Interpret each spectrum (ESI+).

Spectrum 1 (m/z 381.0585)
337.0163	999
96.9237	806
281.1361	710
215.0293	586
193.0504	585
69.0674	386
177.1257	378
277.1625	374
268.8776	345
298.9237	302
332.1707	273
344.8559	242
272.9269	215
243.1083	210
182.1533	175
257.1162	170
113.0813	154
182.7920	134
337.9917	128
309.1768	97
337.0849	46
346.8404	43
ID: Not annotated. Eluted at 13.0 min.

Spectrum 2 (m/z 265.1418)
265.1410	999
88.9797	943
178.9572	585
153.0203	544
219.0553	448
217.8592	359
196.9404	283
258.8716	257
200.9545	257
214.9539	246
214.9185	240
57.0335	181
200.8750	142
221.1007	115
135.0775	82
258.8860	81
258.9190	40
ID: Unknown. Eluted at 11.8 min.

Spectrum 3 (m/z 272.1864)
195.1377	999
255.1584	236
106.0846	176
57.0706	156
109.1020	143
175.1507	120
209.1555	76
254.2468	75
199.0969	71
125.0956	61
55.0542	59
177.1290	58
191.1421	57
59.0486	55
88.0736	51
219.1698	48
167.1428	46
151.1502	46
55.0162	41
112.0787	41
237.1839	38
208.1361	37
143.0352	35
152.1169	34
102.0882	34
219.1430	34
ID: The ion is C14H26NO4+. Eluted at 13.0 min.
Peak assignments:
  255.1584 C14H23O4+ loss of NH3
  199.0969 C10H15O4+ loss of C4H11N
  195.1377 C12H19O2+ loss of C2H7NO2
  167.1428 C11H19O+
  125.0956 C8H13O+
  109.1020 C8H13+
  59.0486 C3H7O+
  57.0706 C4H9+
  55.0542 C4H7+

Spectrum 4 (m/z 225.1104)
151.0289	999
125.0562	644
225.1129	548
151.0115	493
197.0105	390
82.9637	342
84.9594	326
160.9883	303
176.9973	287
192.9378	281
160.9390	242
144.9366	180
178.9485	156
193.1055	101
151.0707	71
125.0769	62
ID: Unassigned. Eluted at 12.4 min.

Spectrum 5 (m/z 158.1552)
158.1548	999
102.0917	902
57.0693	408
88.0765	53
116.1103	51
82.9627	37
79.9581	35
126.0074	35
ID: Ion C9H20NO+, likely [M+H]+ of C9H19NO; structure open. Eluted at 13.0 min.
Peak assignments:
  158.1548 precursor
  102.0917 C5H12NO+ loss of C4H8
  88.0765 C4H10NO+ loss of C5H10
  57.0693 C4H9+

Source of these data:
Organism: Mus musculus
Instrument: 6545 Q-TOF LC/MS
Health: ARDS
Latitude and longitude as deposited: 40.00 N, 83.02 W
Extract: chloroform-methanol-water (1:3:1)
Material: bronchoalveolar lavage fluid
Treatment: ARDS, sham treatment
Dataset: Untargeted metabolomics of mice BALF (treatment of ARDS with EVs) (POS mode 1E4 1E3)
Tags: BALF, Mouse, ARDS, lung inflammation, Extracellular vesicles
